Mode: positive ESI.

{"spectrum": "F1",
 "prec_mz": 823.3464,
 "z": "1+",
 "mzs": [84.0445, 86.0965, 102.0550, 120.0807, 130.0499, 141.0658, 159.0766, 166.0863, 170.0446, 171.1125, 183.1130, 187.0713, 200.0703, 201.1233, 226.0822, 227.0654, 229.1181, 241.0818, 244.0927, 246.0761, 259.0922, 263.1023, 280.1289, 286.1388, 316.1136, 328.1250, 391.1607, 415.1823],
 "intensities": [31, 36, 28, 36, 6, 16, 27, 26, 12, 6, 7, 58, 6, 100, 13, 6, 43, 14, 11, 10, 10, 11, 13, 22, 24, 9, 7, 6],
 "assignment": ["C4H6NO+", "C5H12N+", "C4H8NO2+", "C8H10N+", "C5H8NO3+", "C6H9N2O2+", "C6H11N2O3+", "C9H12NO2+", "C7H8NO4+", "C8H15N2O2+", "C9H15N2O2+", "C7H11N2O4+", "C12H10NO2+", "C9H17N2O3+", "C9H12N3O4+", "C9H11N2O5+", "C10H17N2O4+", "C10H13N2O5+", "C9H14N3O5+", "C13H12NO4+", "C10H15N2O6+", "C13H15N2O4+", "C13H18N3O4+", "C12H20N3O5+", "C12H18N3O7+", "", "", ""]}
ID: Likely formula C35H50N8O15 ([M+H]+, ion C35H51N8O15+). Confidence 0.94. Observed at 2.8 min.
Chance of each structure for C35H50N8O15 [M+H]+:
- CC(C)CC(NC(=O)C(N)CC(=O)O)C(=O)NCC(=O)NC(CCC(=O)O)C(=O)NC(CCC(=O)O)C(=O)NC(CC(N)=O)C(=O)NC(Cc1ccccc1)C(=O)O 0.51
- none of these 0.49

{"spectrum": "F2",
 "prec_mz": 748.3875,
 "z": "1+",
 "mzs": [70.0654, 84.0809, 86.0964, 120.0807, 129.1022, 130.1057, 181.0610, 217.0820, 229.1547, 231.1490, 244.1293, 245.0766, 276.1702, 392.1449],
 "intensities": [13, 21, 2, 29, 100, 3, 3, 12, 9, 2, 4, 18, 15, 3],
 "assignment": ["C4H8N+", "C5H10N+", "", "C8H10N+", "C6H13N2O+", "", "", "C8H13N2O5+", "C11H21N2O3+", "", "", "C9H13N2O6+", "C15H22N3O2+", ""]}
ID: Ion formula C35H54N7O11+; adduct and structure open. Confidence 0.99. Observed at 2.8 min.

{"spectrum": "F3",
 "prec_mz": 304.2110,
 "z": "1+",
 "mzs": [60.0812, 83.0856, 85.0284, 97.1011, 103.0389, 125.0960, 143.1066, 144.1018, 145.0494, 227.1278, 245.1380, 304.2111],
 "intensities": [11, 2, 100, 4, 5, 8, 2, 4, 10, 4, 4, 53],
 "assignment": ["C3H10N+", "", "C4H5O2+", "", "C4H7O3+", "C8H13O+", "", "", "C6H9O4+", "C12H19O4+ loss of C3H11NO", "C12H21O5+ loss of C3H9N", "C15H30NO5+ (precursor)"]}
ID: Fragments are those of a acylcarnitine. Mass fits CAR 8:0;O, C15H29NO5, as [M+H]+. Observed at 2.8 min.

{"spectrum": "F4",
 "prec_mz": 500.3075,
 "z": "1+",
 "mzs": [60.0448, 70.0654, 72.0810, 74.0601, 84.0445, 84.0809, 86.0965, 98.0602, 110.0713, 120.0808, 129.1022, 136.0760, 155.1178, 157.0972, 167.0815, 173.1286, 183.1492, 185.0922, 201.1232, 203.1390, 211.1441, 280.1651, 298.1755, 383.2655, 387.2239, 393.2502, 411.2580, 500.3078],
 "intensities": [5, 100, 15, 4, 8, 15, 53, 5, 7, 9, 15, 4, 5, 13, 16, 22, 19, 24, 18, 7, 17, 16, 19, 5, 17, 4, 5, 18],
 "assignment": ["C2H6NO+", "C4H8N+", "C4H10N+", "", "C4H6NO+", "C5H10N+", "C5H12N+", "C5H8NO+", "C5H8N3+", "C8H10N+", "C6H13N2O+", "C8H10NO+", "C8H15N2O+", "C7H13N2O2+", "C8H11N2O2+", "C8H17N2O2+", "C10H19N2O+", "C8H13N2O3+", "C9H17N2O3+", "C9H19N2O3+", "C11H19N2O2+", "C14H22N3O3+", "C14H24N3O4+", "C19H35N4O4+", "C17H31N4O6+", "C20H33N4O4+", "", "C23H42N5O7+ (precursor)"]}
ID: Likely formula C23H41N5O7 ([M+H]+, ion C23H42N5O7+). Confidence 0.97. Observed at 2.9 min.

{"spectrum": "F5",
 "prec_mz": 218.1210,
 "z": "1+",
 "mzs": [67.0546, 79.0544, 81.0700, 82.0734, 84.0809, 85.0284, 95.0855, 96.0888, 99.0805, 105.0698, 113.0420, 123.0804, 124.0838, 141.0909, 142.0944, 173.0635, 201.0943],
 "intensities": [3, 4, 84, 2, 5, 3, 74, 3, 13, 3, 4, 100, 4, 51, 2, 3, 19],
 "assignment": ["", "", "C6H9+", "", "C5H10N+", "", "C7H11+", "", "C6H11O+", "", "", "C8H11O+ loss of C2H9NOS", "", "C8H13O2+ loss of C2H7NS", "", "", "C10H17O2S+ loss of NH3"]}
ID: Ion formula probably C10H20NO2S+. Confidence 0.68. Observed at 2.9 min.

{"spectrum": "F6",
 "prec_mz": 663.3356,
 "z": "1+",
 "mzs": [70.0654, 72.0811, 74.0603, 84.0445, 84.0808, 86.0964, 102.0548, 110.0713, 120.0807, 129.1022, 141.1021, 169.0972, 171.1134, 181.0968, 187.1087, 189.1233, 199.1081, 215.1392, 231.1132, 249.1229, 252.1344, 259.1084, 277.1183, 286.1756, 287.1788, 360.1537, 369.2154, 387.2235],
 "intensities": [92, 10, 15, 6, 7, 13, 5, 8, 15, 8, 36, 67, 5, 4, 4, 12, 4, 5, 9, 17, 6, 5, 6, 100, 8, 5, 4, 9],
 "assignment": ["C4H8N+", "C4H10N+", "C3H8NO+", "C4H6NO+", "C5H10N+", "C5H12N+", "C4H8NO2+", "C5H8N3+", "C8H10N+", "C6H13N2O+", "C7H13N2O+", "C8H13N2O2+", "C8H15N2O2+", "C9H13N2O2+", "", "C8H17N2O3+", "C9H15N2O3+", "C10H19N2O3+", "C13H15N2O2+", "C13H17N2O3+", "C12H18N3O3+", "C14H15N2O3+", "C14H17N2O4+", "C13H24N3O4+", "", "", "", ""]}
ID: Likely formula C31H46N6O10 ([M+H]+, ion C31H47N6O10+). Confidence 0.98. Observed at 2.9 min.
Chance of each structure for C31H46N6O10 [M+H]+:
- CC(NC(=O)C1CCCN1C(=O)C(NC(=O)C(Cc1ccccc1)NC(=O)C(N)CCC(=O)O)C(C)O)C(=O)NC(C(=O)O)C(C)C (in silico) 0.18
- none of these 0.82

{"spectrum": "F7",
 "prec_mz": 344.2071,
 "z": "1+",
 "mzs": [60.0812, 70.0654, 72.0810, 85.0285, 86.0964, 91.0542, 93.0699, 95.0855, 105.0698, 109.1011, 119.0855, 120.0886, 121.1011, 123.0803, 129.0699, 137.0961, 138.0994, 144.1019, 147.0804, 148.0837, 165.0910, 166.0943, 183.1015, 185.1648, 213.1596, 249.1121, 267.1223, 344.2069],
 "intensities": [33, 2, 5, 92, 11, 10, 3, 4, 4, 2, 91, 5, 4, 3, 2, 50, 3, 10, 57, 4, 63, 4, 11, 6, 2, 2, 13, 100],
 "assignment": ["C3H10N+", "", "C4H10N+", "C4H5O2+", "C5H12N+", "C7H7+", "", "C7H11+", "C8H9+", "", "C9H11+", "", "", "", "", "C9H13O+", "", "C7H14NO2+", "C10H11O+", "", "C10H13O2+", "", "C10H15O3+", "", "", "", "C14H19O5+ loss of C3H11NO", "C17H30NO6+ (precursor)"]}
ID: Level 3: CAR 10:2;O2 | C17H29NO6 | [M+H]+. The places of the oxygens and of any double bond are not determined. Observed at 2.9 min.

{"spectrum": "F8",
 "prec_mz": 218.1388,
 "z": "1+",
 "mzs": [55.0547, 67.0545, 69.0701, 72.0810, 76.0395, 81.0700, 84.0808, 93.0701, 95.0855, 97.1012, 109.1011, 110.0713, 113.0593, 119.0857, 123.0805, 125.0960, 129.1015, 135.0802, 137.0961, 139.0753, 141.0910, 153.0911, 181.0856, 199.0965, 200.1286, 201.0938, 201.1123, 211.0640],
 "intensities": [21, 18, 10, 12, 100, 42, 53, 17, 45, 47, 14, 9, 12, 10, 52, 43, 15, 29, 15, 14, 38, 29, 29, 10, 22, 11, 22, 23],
 "assignment": ["C4H7+", "C5H7+", "C5H9+", "C4H10N+", "C2H6NO2+", "C6H9+", "C5H10N+", "C7H9+", "C7H11+", "C7H13+", "C8H13+", "", "C6H9O2+", "C9H11+ loss of CH9NO4", "C8H11O+ loss of C2H9NO3", "C8H13O+ loss of C2H7NO3", "", "C9H11O+ loss of CH9NO3", "C9H13O+ loss of CH7NO3", "C8H11O2+ loss of C2H9NO2", "C8H13O2+ loss of C2H7NO2", "C9H13O2+ loss of CH7NO2", "", "", "C10H18NO3+ loss of H2O", "", "C10H17O4+ loss of NH3", ""]}
ID: Ion formula C10H20NO4+; adduct and structure open. Confidence 0.97. Observed at 2.9 min.

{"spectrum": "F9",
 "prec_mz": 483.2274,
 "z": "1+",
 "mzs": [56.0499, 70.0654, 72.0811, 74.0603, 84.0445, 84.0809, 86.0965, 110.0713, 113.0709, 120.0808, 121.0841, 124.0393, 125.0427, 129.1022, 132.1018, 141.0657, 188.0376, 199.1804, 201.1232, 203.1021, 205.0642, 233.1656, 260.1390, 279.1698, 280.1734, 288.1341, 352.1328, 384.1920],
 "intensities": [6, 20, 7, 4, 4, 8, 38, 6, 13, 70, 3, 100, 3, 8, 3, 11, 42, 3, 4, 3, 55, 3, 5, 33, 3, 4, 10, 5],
 "assignment": ["C3H6N+", "C4H8N+", "C4H10N+", "C3H8NO+", "C4H6NO+", "C5H10N+", "C5H12N+", "C5H8N3+", "C5H9N2O+", "C8H10N+", "", "C6H6NO2+", "", "C6H13N2O+", "", "C6H9N2O2+", "C7H10NO3S+", "", "C9H17N2O3+", "", "", "", "C14H18N3O2+", "C15H23N2O3+", "", "C15H18N3O3+", "C16H22N3O4S+", "C21H26N3O4+ loss of CH9NO2S"]}
ID: Likely formula C22H34N4O6S ([M+H]+, ion C22H35N4O6S+). Confidence 0.97. Observed at 2.9 min.

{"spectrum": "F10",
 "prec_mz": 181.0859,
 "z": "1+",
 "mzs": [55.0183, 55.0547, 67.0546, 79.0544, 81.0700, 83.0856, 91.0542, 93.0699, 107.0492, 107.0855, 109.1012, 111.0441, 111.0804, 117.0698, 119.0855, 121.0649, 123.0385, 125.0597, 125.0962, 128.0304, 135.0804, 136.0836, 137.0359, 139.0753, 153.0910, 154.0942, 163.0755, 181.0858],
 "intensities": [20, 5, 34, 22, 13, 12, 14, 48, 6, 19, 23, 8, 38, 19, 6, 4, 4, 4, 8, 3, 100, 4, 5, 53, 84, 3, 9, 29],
 "assignment": ["C3H3O+", "C4H7+", "C5H7+", "C6H7+", "C6H9+", "C6H11+ loss of C4H2O3", "C7H7+ loss of C3H6O3", "C7H9+ loss of C3H4O3", "C7H7O+ loss of C3H6O2", "C8H11+ loss of C2H2O3", "C8H13+ loss of C2O3", "C6H7O2+ loss of C4H6O", "C7H11O+ loss of C3H2O2", "C9H9+ loss of CH2O2 + H2O", "C9H11+ loss of CH2O3", "C8H9O+ loss of C2H4O2", "", "C7H9O2+ loss of C3H4O", "C8H13O+ loss of C2O2", "", "C9H11O+ loss of CH2O2", "", "", "C8H11O2+ loss of C2H2O", "C9H13O2+ loss of CO", "", "C10H11O2+ loss of H2O", "C10H13O3+ (precursor)"]}
ID: Level 3: related to the [M+H-H2O]+ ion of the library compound, CC1(C)C2CCC1(C(=O)O)C(=O)C2, with +O (+15.9949 Da). That gives C10H13O3+. The link is tentative. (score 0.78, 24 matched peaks) Possibly an in-source product of F8. Observed at 3.0 min.

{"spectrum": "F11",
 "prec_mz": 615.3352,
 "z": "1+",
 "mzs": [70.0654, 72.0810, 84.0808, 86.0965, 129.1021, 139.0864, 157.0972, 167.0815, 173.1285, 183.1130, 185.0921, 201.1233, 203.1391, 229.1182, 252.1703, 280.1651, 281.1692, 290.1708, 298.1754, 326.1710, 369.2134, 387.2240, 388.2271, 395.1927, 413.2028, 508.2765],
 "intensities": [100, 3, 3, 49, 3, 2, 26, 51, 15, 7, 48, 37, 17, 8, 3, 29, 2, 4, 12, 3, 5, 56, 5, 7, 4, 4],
 "assignment": ["C4H8N+", "", "", "C5H12N+", "", "", "C7H13N2O2+", "C8H11N2O2+", "C8H17N2O2+", "C9H15N2O2+", "C8H13N2O3+", "C9H17N2O3+", "C9H19N2O3+", "C10H17N2O4+", "", "C14H22N3O3+", "", "C12H24N3O5+", "C14H24N3O4+", "", "", "", "", "", "", "C24H38N5O7+"]}
ID: Likely formula C27H46N6O10 ([M+H]+, ion C27H47N6O10+). Confidence 1.00. Observed at 3.0 min.

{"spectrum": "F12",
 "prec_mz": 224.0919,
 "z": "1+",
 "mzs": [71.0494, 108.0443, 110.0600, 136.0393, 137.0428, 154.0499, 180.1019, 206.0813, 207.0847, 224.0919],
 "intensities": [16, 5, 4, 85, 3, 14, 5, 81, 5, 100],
 "assignment": ["", "C6H6NO+", "", "C7H6NO2+ loss of C4H8O2", "", "C7H8NO3+ loss of C4H6O", "C10H14NO2+ loss of CO2", "C11H12NO3+ loss of H2O", "", "C11H14NO4+ (precursor)"]}
ID: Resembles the [M+H]+ spectrum of N-Acetyl Mesalazine (CC(=O)Nc1ccc(O)c(C(=O)O)c1, m/z 196.0604); the precursor differs by +C2H4. Ion C11H14NO4+, neutral C11H13NO4. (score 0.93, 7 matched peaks). Observed at 3.0 min.

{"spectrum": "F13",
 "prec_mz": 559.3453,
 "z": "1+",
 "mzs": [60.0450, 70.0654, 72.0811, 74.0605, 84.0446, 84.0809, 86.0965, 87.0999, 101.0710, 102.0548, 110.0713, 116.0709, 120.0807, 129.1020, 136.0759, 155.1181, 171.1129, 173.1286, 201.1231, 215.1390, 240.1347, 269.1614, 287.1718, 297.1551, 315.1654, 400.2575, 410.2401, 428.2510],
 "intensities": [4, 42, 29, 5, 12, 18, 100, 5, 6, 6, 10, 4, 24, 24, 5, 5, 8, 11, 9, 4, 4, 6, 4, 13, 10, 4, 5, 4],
 "assignment": ["C2H6NO+", "C4H8N+", "C4H10N+", "C3H8NO+", "C4H6NO+", "C5H10N+", "C5H12N+", "", "C4H9N2O+", "C4H8NO2+", "C5H8N3+", "", "C8H10N+", "C6H13N2O+", "C8H10NO+", "C8H15N2O+", "C8H15N2O2+", "C8H17N2O2+", "C9H17N2O3+", "", "", "C12H21N4O3+", "C12H23N4O4+", "", "C13H23N4O5+", "", "C19H32N5O5+", "C19H34N5O6+"]}
ID: Likely formula C25H46N6O8 ([M+H]+, ion C25H47N6O8+). Confidence 0.90. Observed at 3.1 min.

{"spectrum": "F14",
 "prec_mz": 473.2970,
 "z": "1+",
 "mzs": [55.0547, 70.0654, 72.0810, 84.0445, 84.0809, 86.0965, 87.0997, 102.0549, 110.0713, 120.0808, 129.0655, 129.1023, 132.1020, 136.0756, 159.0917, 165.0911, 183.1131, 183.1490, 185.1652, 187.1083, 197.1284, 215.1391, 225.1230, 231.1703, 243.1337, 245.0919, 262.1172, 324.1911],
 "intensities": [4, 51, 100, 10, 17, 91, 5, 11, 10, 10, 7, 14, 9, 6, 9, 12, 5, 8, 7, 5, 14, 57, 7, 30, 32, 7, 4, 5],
 "assignment": ["C4H7+", "C4H8N+", "C4H10N+", "C4H6NO+", "C5H10N+", "C5H12N+", "", "C4H8NO2+", "C5H8N3+", "C8H10N+", "C5H9N2O2+", "C6H13N2O+", "C6H14NO2+", "C8H10NO+", "C10H11N2+", "C10H13O2+", "C9H15N2O2+", "C10H19N2O+", "C10H21N2O+", "C8H15N2O3+", "C10H17N2O2+", "C10H19N2O3+", "C11H17N2O3+", "C11H23N2O3+", "C11H19N2O4+", "C13H13N2O3+", "", "C16H26N3O4+"]}
ID: Likely formula C22H40N4O7 ([M+H]+, ion C22H41N4O7+). Confidence 0.95. Observed at 3.1 min.

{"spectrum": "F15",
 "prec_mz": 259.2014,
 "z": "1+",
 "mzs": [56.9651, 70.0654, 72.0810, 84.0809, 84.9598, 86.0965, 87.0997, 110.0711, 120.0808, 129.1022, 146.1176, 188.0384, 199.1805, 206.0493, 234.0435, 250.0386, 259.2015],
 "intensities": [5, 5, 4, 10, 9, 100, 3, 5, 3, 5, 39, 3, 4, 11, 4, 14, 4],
 "assignment": ["", "C4H8N+", "C4H10N+", "C5H10N+", "", "C5H12N+", "", "", "C8H10N+", "C6H13N2O+", "C7H16NO2+", "", "C11H23N2O+ loss of C2H4O2", "", "", "", "C13H27N2O3+ (precursor)"]}
ID: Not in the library, but it fragments like H-Leu-Ile-OH (CCC(C)C(NC(=O)C(N)CC(C)C)C(=O)O) offset by +14.0157 = +CH2. Likely C13H26N2O3, observed as [M+H]+. The formula is firmer than the structure. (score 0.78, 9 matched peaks). Observed at 3.1 min.

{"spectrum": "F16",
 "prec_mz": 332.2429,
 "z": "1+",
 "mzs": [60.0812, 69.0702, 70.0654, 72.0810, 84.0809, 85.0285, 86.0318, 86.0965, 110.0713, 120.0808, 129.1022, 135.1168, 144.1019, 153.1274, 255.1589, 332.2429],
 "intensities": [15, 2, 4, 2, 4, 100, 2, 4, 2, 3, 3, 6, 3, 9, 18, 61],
 "assignment": ["C3H10N+", "", "C4H8N+", "", "", "C4H5O2+", "", "", "", "", "", "C10H15+", "", "C10H17O+", "C14H23O4+ loss of C3H11NO", "C17H34NO5+ (precursor)"]}
ID: [M+H]+ of CAR 10:0;O, C17H33NO5 (rule-based lipid annotation). Only the carbons, unsaturation and extra oxygens of the chain are known. Observed at 3.1 min.

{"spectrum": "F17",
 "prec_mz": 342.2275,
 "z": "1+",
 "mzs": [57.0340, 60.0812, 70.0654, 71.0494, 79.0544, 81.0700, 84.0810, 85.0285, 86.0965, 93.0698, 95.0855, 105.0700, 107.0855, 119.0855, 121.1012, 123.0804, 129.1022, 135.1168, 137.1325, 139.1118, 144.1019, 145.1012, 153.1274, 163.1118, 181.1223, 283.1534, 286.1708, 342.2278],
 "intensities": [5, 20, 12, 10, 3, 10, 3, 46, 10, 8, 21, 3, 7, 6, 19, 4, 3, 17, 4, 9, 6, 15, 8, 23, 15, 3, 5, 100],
 "assignment": ["C3H5O+", "C3H10N+", "C4H8N+", "C4H7O+", "C6H7+", "C6H9+", "C5H10N+", "C4H5O2+", "C5H12N+", "C7H9+", "C7H11+", "C8H9+", "C8H11+", "C9H11+", "C9H13+", "C8H11O+", "", "C10H15+", "C10H17+", "C9H15O+", "C7H14NO2+", "C11H13+", "C10H17O+", "C11H15O+", "C11H17O2+", "C15H23O5+ loss of C3H9N", "", "C18H32NO5+ (precursor)"]}
ID: Fragments are those of a acylcarnitine. Mass fits CAR 11:2;O, C18H31NO5, as [M+H]+. Observed at 3.1 min.

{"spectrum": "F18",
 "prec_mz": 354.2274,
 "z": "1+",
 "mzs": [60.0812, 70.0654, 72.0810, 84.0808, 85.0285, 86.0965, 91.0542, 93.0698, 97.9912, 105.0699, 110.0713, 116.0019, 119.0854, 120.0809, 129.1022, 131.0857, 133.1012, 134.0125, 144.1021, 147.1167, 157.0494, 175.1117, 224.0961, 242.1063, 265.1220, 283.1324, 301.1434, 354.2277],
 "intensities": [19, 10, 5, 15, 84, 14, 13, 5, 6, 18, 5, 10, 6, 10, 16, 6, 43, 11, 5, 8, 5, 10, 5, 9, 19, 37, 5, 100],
 "assignment": ["C3H10N+", "C4H8N+", "C4H10N+", "C5H10N+", "C4H5O2+", "C5H12N+", "C7H7+", "C7H9+", "", "C8H9+", "", "", "C9H11+", "C8H10N+", "", "C10H11+", "C10H13+", "", "C7H14NO2+", "C11H15+", "C7H9O4+", "C12H15O+", "", "", "", "", "", "C19H32NO5+ (precursor)"]}
ID: Lipid: CAR 12:3;O (C19H31NO5, [M+H]+). Observed at 3.1 min.

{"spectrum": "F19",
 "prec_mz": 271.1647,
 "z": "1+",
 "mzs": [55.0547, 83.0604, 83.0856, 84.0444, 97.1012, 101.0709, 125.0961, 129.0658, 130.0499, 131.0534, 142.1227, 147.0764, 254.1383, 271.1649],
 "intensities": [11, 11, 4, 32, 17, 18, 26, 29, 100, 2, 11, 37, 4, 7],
 "assignment": ["C4H7+", "C4H7N2+", "C6H11+", "C4H6NO+", "C7H13+", "C4H9N2O+", "C8H13O+", "C5H9N2O2+", "C5H8NO3+", "", "C8H16NO+", "C5H11N2O3+", "C13H20NO4+ loss of NH3", "C13H23N2O4+ (precursor)"]}
ID: Likely formula C13H22N2O4 ([M+H]+, ion C13H23N2O4+). Confidence 0.92. Observed at 3.2 min.

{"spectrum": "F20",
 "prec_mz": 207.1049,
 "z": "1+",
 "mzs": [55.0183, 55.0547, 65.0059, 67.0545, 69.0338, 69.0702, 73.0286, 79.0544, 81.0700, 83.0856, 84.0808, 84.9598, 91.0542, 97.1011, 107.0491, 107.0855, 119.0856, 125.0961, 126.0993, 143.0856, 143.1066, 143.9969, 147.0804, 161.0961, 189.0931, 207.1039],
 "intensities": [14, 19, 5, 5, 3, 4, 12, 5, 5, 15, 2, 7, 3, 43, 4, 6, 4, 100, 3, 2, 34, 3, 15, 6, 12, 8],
 "assignment": ["C3H3O+", "C4H7+", "CH5OS+", "C5H7+", "", "", "C3H5O2+", "C6H7+", "C6H9+", "C6H11+", "", "", "", "C7H13+", "", "C8H11+", "C9H11+ loss of H8O3S", "C8H13O+ loss of CH6O2S", "", "", "C8H15O2+ loss of CH4OS", "", "", "", "", "C9H19O3S+ (precursor)"]}
ID: Ion formula C9H19O3S+; adduct and structure open. Confidence 0.97. Observed at 3.2 min.

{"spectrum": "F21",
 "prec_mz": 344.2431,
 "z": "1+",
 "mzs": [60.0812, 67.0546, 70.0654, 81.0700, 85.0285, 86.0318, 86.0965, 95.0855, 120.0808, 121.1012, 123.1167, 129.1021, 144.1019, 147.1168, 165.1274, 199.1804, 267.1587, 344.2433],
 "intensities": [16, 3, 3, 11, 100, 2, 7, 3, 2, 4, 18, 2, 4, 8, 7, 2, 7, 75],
 "assignment": ["C3H10N+", "", "", "C6H9+", "C4H5O2+", "", "C5H12N+", "", "", "", "C9H15+", "", "C7H14NO2+", "C11H15+", "C11H17O+", "", "C15H23O4+ loss of C3H11NO", "C18H34NO5+ (precursor)"]}
ID: [M+H]+ of CAR 11:1;O, C18H33NO5 (rule-based lipid annotation). The places of the oxygens and of any double bond are not determined. Observed at 3.2 min.

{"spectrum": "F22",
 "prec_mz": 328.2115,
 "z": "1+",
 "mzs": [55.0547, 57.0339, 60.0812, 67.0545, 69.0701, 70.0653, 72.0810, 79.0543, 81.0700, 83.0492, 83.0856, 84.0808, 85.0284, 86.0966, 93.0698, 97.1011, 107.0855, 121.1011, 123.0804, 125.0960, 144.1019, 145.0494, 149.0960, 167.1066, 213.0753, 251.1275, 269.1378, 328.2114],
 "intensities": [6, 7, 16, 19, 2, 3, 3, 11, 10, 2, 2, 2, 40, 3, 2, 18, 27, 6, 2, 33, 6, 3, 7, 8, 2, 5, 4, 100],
 "assignment": ["C4H7+", "C3H5O+", "C3H10N+", "C5H7+", "C5H9+", "C4H8N+", "C4H10N+", "C6H7+", "C6H9+", "C5H7O+", "C6H11+", "C5H10N+", "C4H5O2+", "C5H12N+", "C7H9+", "C7H13+", "C8H11+", "C9H13+", "C8H11O+", "C8H13O+", "C7H14NO2+", "C6H9O4+", "C10H13O+", "C10H15O2+", "", "C14H19O4+ loss of C3H11NO", "C14H21O5+ loss of C3H9N", "C17H30NO5+ (precursor)"]}
ID: Level 3: CAR 10:2;O | C17H29NO5 | [M+H]+. Observed at 3.2 min.

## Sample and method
Sample origin: Homo sapiens
Mass spectrometer: Q Exactive
Study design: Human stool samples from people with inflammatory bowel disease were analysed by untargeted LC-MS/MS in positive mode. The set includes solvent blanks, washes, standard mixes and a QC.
Preparation in this study: Stool (about 30 mg) extracted; C18 reversed-phase LC-MS/MS, positive mode, Q Exactive; 5 µL injection.
Run details: material: feces; clinical group: inflammatory bowel disease; method: C18 reversed-phase, positive mode, Q Exactive
Project: SEED - Hyperbaric
MassIVE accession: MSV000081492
